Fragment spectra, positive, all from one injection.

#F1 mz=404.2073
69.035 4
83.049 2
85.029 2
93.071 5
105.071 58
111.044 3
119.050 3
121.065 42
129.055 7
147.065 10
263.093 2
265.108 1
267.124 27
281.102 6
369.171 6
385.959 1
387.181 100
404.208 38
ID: C22H30NO6+; most likely C22H26O6 as [M+NH4]+. No structure assigned. Estimated probability 0.99. Elutes at 0.5 min.
Possible structures for C22H26O6 [M+NH4]+ (probability): Cc1ccc(C2OC3COC(c4ccc(C)cc4)OC3C(C(O)CO)O2)cc1, p=47% | Cc1cccc(C2OC3COC(c4cccc(C)c4)OC3C(C(O)CO)O2)c1, p=6% | Cc1ccccc1C1OC2COC(c3ccccc3C)OC2C(C(O)CO)O1, p=5% | Cc1ccc(C2OCC(C3OC(c4ccc(C)cc4)OC3C(O)CO)O2)cc1, p=4% | none of these, p=38%
Fragment ions: m/z 93.071 C7H9+ | m/z 105.071 C8H9+ | m/z 121.065 C8H9O+ | m/z 129.055 C6H9O3+ | m/z 147.065 C6H11O4+ | m/z 267.124 C14H19O5+ | m/z 281.102 C14H17O6+ | m/z 369.171 C22H25O5+ loss of H2O + NH3 | m/z 387.181 C22H27O6+ loss of NH3 | m/z 404.208 C22H30NO6+ precursor

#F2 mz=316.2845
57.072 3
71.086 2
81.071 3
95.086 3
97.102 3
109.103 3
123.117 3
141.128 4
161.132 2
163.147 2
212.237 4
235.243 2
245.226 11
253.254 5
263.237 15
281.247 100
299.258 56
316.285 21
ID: C18H38NO3+; most likely C18H34O3 as [M+NH4]+. No structure assigned. Estimated probability 0.98. Elutes at 1.0 min.
Possible structures for C18H34O3 [M+NH4]+ (probability): 10-Oxooctadecanoic acid, CCCCCCCCC(=O)CCCCCCCCC(=O)O, p=19% | FA 18:1+1O, CCCCCCCCC1OC1CCCCCCCC(=O)O, p=13% | 9-Oxooctadecanoic acid, CCCCCCCCCC(=O)CCCCCCCC(=O)O, p=10% | 8-oxo-octadecanoic acid, CCCCCCCCCCC(=O)CCCCCCC(=O)O, p=3% | 12-Oxooctadecanoic acid, CCCCCCC(=O)CCCCCCCCCCC(=O)O, p=3% | none of these, p=52%
Fragment ions: m/z 212.237 C14H30N+ | m/z 245.226 C18H29+ loss of H9NO3 | m/z 253.254 C17H33O+ loss of CH5NO2 | m/z 263.237 C18H31O+ loss of 2 H2O + NH3 | m/z 281.247 C18H33O2+ loss of H2O + NH3 | m/z 299.258 C18H35O3+ loss of NH3 | m/z 316.285 C18H38NO3+ precursor

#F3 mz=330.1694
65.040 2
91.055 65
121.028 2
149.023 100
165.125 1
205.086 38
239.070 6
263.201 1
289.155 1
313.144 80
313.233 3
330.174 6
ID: Benzyl butyl phthalate, CCCCOC(=O)c1ccccc1C(=O)OCc1ccccc1 or a close isomer (C19H20O4, [M+NH4]+). Estimated probability 0.99. Elutes at 1.0 min.
Possible structures for C19H20O4 [M+NH4]+ (probability): Benzyl butyl phthalate, CCCCOC(=O)c1ccccc1C(=O)OCc1ccccc1, p=99% | none of these, p=1%
Fragment ions: m/z 91.055 C7H7+ | m/z 149.023 C8H5O3+ | m/z 205.086 C12H13O3+ | m/z 313.144 C19H21O4+ loss of NH3 | m/z 330.174 C19H24NO4+ precursor

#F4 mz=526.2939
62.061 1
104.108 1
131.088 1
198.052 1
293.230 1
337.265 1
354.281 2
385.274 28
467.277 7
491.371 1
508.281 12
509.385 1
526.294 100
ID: LPE 22:6, C27H44NO7P, [M+H]+; lysophosphatidylethanolamine by its class-specific fragments. Double-bond position and branching are not determined. Elutes at 1.3 min.
Fragment ions: m/z 354.281 C24H36NO+ | m/z 385.274 C25H37O3+ | m/z 508.281 C27H43NO6P+ loss of H2O | m/z 526.294 C27H45NO7P+ precursor

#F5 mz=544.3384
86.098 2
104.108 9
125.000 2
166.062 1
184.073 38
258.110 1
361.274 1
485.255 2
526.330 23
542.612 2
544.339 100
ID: Lipid: LPC 20:4 (C28H50NO7P, [M+H]+). Elutes at 1.3 min.
Fragment ions: m/z 104.108 C5H14NO+ | m/z 125.000 C2H6O4P+ | m/z 184.073 C5H15NO4P+ | m/z 526.330 C28H49NO6P+ loss of H2O | m/z 544.339 C28H51NO7P+ precursor

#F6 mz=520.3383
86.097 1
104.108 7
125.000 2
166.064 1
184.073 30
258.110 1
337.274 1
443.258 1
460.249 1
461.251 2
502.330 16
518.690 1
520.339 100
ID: Level 3: LPC 18:2 | C26H50NO7P | [M+H]+. Elutes at 1.5 min.
Fragment ions: m/z 86.097 C5H12N+ | m/z 104.108 C5H14NO+ | m/z 125.000 C2H6O4P+ | m/z 184.073 C5H15NO4P+ | m/z 337.274 C21H37O3+ | m/z 502.330 C26H49NO6P+ loss of H2O | m/z 520.339 C26H51NO7P+ precursor

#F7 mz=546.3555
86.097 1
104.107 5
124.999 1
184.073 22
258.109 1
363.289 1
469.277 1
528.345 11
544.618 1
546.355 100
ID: Level 3: LPC 20:3 | C28H52NO7P | [M+H]+. Elutes at 1.6 min.
Fragment ions: m/z 104.107 C5H14NO+ | m/z 124.999 C2H6O4P+ | m/z 184.073 C5H15NO4P+ | m/z 528.345 C28H51NO6P+ loss of H2O | m/z 546.355 C28H53NO7P+ precursor

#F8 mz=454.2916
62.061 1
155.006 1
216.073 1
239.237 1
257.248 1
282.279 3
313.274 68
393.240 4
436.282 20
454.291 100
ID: Lipid: LPE 16:0 (C21H44NO7P, [M+H]+). Branching and the place of the chain on the backbone are not determined. Elutes at 1.7 min.
Fragment ions: m/z 282.279 C18H36NO+ | m/z 313.274 C19H37O3+ | m/z 393.240 C19H38O6P+ loss of C2H7NO | m/z 436.282 C21H43NO6P+ loss of H2O | m/z 454.291 C21H45NO7P+ precursor

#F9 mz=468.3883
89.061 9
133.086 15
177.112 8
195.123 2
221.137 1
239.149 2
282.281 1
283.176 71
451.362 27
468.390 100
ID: C24H54NO7+; most likely C24H50O7 as [M+NH4]+. No structure assigned. Likely class: Organooxygen compounds. Estimated probability 0.98. Elutes at 1.7 min.
Possible structures for C24H50O7 [M+NH4]+ (probability): Hexaethylene glycol monododecyl ether, CCCCCCCCCCCCOCCOCCOCCOCCOCCOCCO, p=45% | CCCCCCCCCCC(C)OCCOCCOCCOCCOCCOCCO (in silico), p=4% | CCCCCCCC(CCCC)OCCOCCOCCOCCOCCOCCO, p=3% | none of these, p=48%
Fragment ions: m/z 283.176 C12H27O7+ | m/z 451.362 C24H51O7+ loss of NH3 | m/z 468.390 C24H54NO7+ precursor

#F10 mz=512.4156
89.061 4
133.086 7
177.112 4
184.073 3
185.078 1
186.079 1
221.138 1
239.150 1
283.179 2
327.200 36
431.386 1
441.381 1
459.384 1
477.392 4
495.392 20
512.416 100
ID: C26H58NO8+; most likely C26H54O8 as [M+NH4]+. No structure assigned. Likely class: Organooxygen compounds. Estimated probability 0.96. Elutes at 1.8 min.
Possible structures for C26H54O8 [M+NH4]+ (probability): Dodecylheptaglycol, CCCCCCCCCCCCOCCOCCOCCOCCOCCOCCOCCO, p=18% | CCCCCCCCCCC(C)OCCOCCOCCOCCOCCOCCOCCO (in silico), p=7% | CCCCCCCC(CCCC)OCCOCCOCCOCCOCCOCCOCCO, p=6% | none of these, p=69%
Fragment ions: m/z 133.086 C6H13O3+ | m/z 177.112 C8H17O4+ | m/z 327.200 C14H31O8+ | m/z 495.392 C26H55O8+ loss of NH3 | m/z 512.416 C26H58NO8+ precursor

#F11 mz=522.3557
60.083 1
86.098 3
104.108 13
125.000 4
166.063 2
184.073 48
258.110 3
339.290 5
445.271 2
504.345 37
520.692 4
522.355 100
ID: [M+H]+ of LPC 18:1, C26H52NO7P (rule-based lipid annotation). Elutes at 1.8 min.
Fragment ions: m/z 104.108 C5H14NO+ | m/z 125.000 C2H6O4P+ | m/z 184.073 C5H15NO4P+ | m/z 258.110 C8H21NO6P+ | m/z 339.290 C21H39O3+ | m/z 445.271 C23H42O6P+ loss of C3H11NO | m/z 504.345 C26H51NO6P+ loss of H2O | m/z 522.355 C26H53NO7P+ precursor

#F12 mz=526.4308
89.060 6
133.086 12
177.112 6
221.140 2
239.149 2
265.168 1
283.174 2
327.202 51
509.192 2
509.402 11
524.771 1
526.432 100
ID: C27H60NO8+; most likely C27H56O8 as [M+NH4]+. No structure assigned. Estimated probability 0.92. Elutes at 1.9 min.
Fragment ions: m/z 327.202 C14H31O8+ | m/z 509.402 C27H57O8+ loss of NH3 | m/z 526.432 C27H60NO8+ precursor

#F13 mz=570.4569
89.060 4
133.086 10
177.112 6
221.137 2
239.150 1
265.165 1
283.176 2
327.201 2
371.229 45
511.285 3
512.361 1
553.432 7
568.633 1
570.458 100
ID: C29H64NO9+; most likely C29H60O9 as [M+NH4]+. No structure assigned. Likely class: Organooxygen compounds. Estimated probability 0.96. Elutes at 1.9 min.
Possible structures for C29H60O9 [M+NH4]+ (probability): CCCCCCCCCCCC(C)OCCOCCOCCOCCOCCOCCOCCOCCO, p=23% | CCCCCCCCCCCCCOCCOCCOCCOCCOCCOCCOCCOCCO, p=6% | CCCCCCC(CCCCCC)OCCOCCOCCOCCOCCOCCOCCOCCO (in silico), p=3% | none of these, p=68%
Fragment ions: m/z 89.060 C4H9O2+ | m/z 133.086 C6H13O3+ | m/z 177.112 C8H17O4+ | m/z 283.176 C12H27O7+ | m/z 327.201 C14H31O8+ | m/z 371.229 C16H35O9+ | m/z 553.432 C29H61O9+ loss of NH3 | m/z 570.458 C29H64NO9+ precursor

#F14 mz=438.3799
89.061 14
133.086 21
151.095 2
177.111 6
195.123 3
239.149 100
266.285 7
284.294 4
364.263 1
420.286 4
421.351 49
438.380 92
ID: C23H52NO6+; most likely C23H48O6 as [M+NH4]+. No structure assigned. Likely class: Organooxygen compounds. Estimated probability 0.98. Elutes at 2.1 min.
Possible structures for C23H48O6 [M+NH4]+ (probability): 2-[2-[2-[2-(2-tridecoxyethoxy)ethoxy]ethoxy]ethoxy]ethanol, CCCCCCCCCCCCCOCCOCCOCCOCCOCCO, p=20% | CCCCCCCCCCCC(C)OCCOCCOCCOCCOCCO (in silico), p=8% | CC(C)CC(C)CCCC(C)CCOCCOCCOCCOCCOCCO, p=3% | none of these, p=69%
Fragment ions: m/z 239.149 C10H23O6+ | m/z 421.351 C23H49O6+ loss of NH3 | m/z 438.380 C23H52NO6+ precursor

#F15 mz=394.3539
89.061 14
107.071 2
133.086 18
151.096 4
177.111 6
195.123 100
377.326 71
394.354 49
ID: C21H48NO5+; most likely C21H44O5 as [M+NH4]+. No structure assigned. Likely class: Organooxygen compounds. Estimated probability 0.95. Elutes at 2.1 min.
Possible structures for C21H44O5 [M+NH4]+ (probability): 2-[2-[2-(2-tridecoxyethoxy)ethoxy]ethoxy]ethanol, CCCCCCCCCCCCCOCCOCCOCCOCCO, p=26% | 2-[2-[2-[2-(11-methyldodecoxy)ethoxy]ethoxy]ethoxy]ethanol, CC(C)CCCCCCCCCCOCCOCCOCCOCCO, p=3% | none of these, p=71%
Fragment ions: m/z 195.123 C8H19O5+ | m/z 377.326 C21H45O5+ loss of NH3 | m/z 394.354 C21H48NO5+ precursor

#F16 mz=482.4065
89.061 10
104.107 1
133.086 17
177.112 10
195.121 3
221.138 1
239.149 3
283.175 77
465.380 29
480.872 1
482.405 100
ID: C25H56NO7+; most likely C25H52O7 as [M+NH4]+. No structure assigned. Likely class: Organooxygen compounds. Estimated probability 0.94. Elutes at 2.1 min.
Possible structures for C25H52O7 [M+NH4]+ (probability): CCCCCCCCCCCCCOCCOCCOCCOCCOCCOCCO, p=22% | CCCCCCCCCCCC(C)OCCOCCOCCOCCOCCOCCO (in silico), p=10% | none of these, p=68%
Fragment ions: m/z 283.175 C12H27O7+ | m/z 465.380 C25H53O7+ loss of NH3 | m/z 482.405 C25H56NO7+ precursor

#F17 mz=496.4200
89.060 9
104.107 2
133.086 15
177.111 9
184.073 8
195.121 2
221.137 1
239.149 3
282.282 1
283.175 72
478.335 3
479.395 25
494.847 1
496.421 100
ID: C26H58NO7+; most likely C26H54O7 as [M+NH4]+. No structure assigned. Estimated probability 0.99. Elutes at 2.5 min.
Possible structures for C26H54O7 [M+NH4]+ (probability): 3,6,9,12,15,18-Hexaoxadotriacontan-1-ol, CCCCCCCCCCCCCCOCCOCCOCCOCCOCCOCCO, p=30% | CCCCCCCCCCCCC(C)OCCOCCOCCOCCOCCOCCO (in silico), p=7% | none of these, p=63%
Fragment ions: m/z 283.175 C12H27O7+ | m/z 479.395 C26H55O7+ loss of NH3 | m/z 496.421 C26H58NO7+ precursor

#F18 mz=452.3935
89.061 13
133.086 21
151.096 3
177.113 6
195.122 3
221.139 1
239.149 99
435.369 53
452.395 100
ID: C24H54NO6+; most likely C24H50O6 as [M+NH4]+. No structure assigned. Likely class: Organooxygen compounds. Estimated probability 0.98. Elutes at 2.6 min.
Possible structures for C24H50O6 [M+NH4]+ (probability): CCCCCCCCCCCCCCOCCOCCOCCOCCOCCO, p=43% | CCCCCCCCCCCCC(C)OCCOCCOCCOCCOCCO (in silico), p=5% | none of these, p=52%
Fragment ions: m/z 239.149 C10H23O6+ | m/z 435.369 C24H51O6+ loss of NH3 | m/z 452.395 C24H54NO6+ precursor

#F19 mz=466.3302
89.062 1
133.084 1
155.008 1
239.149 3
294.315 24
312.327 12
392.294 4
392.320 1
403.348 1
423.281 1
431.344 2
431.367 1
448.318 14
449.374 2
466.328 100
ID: C23H49NO6P+; most likely C23H48NO6P as [M+H]+. No structure assigned. Likely class: Glycerophospholipids. Estimated probability 0.97. Elutes at 3.0 min.
Fragment ions: m/z 294.315 C20H40N+ | m/z 312.327 C20H42NO+ | m/z 392.294 C20H43NO4P+ loss of C3H6O2 | m/z 448.318 C23H47NO5P+ loss of H2O | m/z 466.328 C23H49NO6P+ precursor

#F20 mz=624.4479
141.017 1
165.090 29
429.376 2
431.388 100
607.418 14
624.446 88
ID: C35H62NO8+; most likely C35H58O8 as [M+NH4]+. No structure assigned. Likely class: Prenol lipids. Estimated probability 1.00. Elutes at 3.1 min.
Possible structures for C35H58O8 [M+NH4]+ (probability): Cc1c(C)c2c(c(C)c1OC1OC(C(=O)O)C(O)C(O)C1O)CCC(C)(CCCC(C)CCCC(C)CCCC(C)C)O2 (in silico), p=23% | none of these, p=77%
Fragment ions: m/z 165.090 C10H13O2+ | m/z 431.388 C29H51O2+ | m/z 607.418 C35H59O8+ loss of NH3 | m/z 624.446 C35H62NO8+ precursor

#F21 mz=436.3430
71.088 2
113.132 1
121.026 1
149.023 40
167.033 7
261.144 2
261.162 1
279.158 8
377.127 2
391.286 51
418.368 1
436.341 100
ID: C26H46NO4+; most likely C26H42O4 as [M+NH4]+. No structure assigned. Likely class: Benzene and substituted derivatives. Estimated probability 0.94. Elutes at 3.8 min.
Fragment ions: m/z 149.023 C8H5O3+ | m/z 391.286 C24H39O4+ loss of C2H7N | m/z 436.341 C26H46NO4+ precursor

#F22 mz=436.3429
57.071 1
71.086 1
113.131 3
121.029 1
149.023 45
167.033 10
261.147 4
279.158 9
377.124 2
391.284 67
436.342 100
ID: C26H46NO4+; most likely C26H42O4 as [M+NH4]+. No structure assigned. Likely class: Benzene and substituted derivatives. Estimated probability 0.94. Elutes at 4.1 min.
Fragment ions: m/z 149.023 C8H5O3+ | m/z 279.158 C16H23O4+ | m/z 391.284 C24H39O4+ loss of C2H7N | m/z 436.342 C26H46NO4+ precursor

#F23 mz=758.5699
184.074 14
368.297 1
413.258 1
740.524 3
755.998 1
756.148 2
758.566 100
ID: Fragments are those of a phosphatidylcholine. Mass fits PC 34:2, C42H80NO8P, as [M+H]+. Elutes at 4.1 min.
Fragment ions: m/z 184.074 C5H15NO4P+ | m/z 368.297 C25H38NO+ | m/z 758.566 C42H81NO8P+ precursor

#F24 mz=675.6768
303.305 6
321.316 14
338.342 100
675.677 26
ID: The ion is C44H87N2O2+. Likely class: Fatty Acyls. Estimated probability 0.98. Elutes at 4.6 min.
Fragment ions: m/z 303.305 C22H39+ | m/z 321.316 C22H41O+ | m/z 338.342 C22H44NO+ | m/z 675.677 C44H87N2O2+ precursor

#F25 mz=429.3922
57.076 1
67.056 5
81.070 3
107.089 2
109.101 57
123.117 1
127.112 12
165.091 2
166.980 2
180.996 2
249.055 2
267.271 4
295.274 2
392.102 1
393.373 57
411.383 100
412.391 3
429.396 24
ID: C26H53O4+; most likely C26H52O4 as [M+H]+. No structure assigned. Estimated probability 1.00. Elutes at 4.6 min.
Fragment ions: m/z 109.101 C8H13+ | m/z 127.112 C8H15O+ | m/z 393.373 C26H49O2+ loss of 2 H2O | m/z 411.383 C26H51O3+ loss of H2O | m/z 429.396 C26H53O4+ precursor

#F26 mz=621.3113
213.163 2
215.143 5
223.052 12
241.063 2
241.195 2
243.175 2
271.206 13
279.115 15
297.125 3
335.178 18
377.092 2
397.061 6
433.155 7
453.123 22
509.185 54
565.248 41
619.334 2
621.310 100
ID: C33H51O7P2+; most likely C33H50O7P2 as [M+H]+. No structure assigned. Likely class: Benzene and substituted derivatives. Estimated probability 0.95. Elutes at 4.8 min.
Possible structures for C33H50O7P2 [M+H]+ (probability): CC(C)(C)c1ccc(OP2OCC3(CO2)COP(=O)(Oc2ccc(C(C)(C)C)cc2C(C)(C)C)OC3)c(C(C)(C)C)c1, p=30% | CC(C)(C)c1ccc(OP2(=O)OCC3(CO2)COP(=O)(c2ccc(C(C)(C)C)cc2C(C)(C)C)OC3)c(C(C)(C)C)c1 (in silico), p=4% | none of these, p=66%
Fragment ions: m/z 215.143 C15H19O+ | m/z 223.052 C11H12O3P+ | m/z 241.063 C11H14O4P+ | m/z 241.195 C18H25+ | m/z 243.175 C17H23O+ | m/z 271.206 C19H27O+ | m/z 279.115 C15H20O3P+ | m/z 297.125 C15H22O4P+ | m/z 397.061 C17H19O7P2+ | m/z 433.155 C19H31O7P2+ | m/z 453.123 C21H27O7P2+ | m/z 509.185 C25H35O7P2+ | m/z 565.248 C29H43O7P2+ loss of C4H8 | m/z 621.310 C33H51O7P2+ precursor

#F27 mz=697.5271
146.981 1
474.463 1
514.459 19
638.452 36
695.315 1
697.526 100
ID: [M+Na]+ of SM 32:1;O2, C37H75N2O6P. Estimated probability 0.96. Elutes at 5.2 min.
Fragment ions: m/z 514.459 C32H61NNaO2+ | m/z 638.452 C34H66NNaO6P+ loss of C3H9N | m/z 697.526 C37H75N2NaO6P+ precursor

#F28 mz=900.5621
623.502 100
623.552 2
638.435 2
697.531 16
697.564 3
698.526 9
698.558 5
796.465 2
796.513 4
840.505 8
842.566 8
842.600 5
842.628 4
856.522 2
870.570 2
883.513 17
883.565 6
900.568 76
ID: Lipid: PI 38:6 (C47H79O13P, [M+NH4]+). Elutes at 5.2 min.
Fragment ions: m/z 697.531 C44H74O4P+ | m/z 698.526 C43H73NO4P+ | m/z 698.558 C40H76NO8+ | m/z 840.505 C44H75NO12P+ loss of C3H8O | m/z 900.568 C47H83NO13P+ precursor

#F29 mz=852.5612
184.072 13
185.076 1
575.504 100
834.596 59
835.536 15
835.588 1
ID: Lipid: PI 34:2 (C43H79O13P, [M+NH4]+). Elutes at 5.3 min.
Fragment ions: m/z 575.504 C37H67O4+ | m/z 835.536 C43H80O13P+ loss of NH3

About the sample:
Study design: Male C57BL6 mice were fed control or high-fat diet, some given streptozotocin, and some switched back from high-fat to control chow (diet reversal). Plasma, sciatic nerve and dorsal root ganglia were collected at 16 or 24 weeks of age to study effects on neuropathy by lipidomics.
Run details: run type: pooled QC
Study: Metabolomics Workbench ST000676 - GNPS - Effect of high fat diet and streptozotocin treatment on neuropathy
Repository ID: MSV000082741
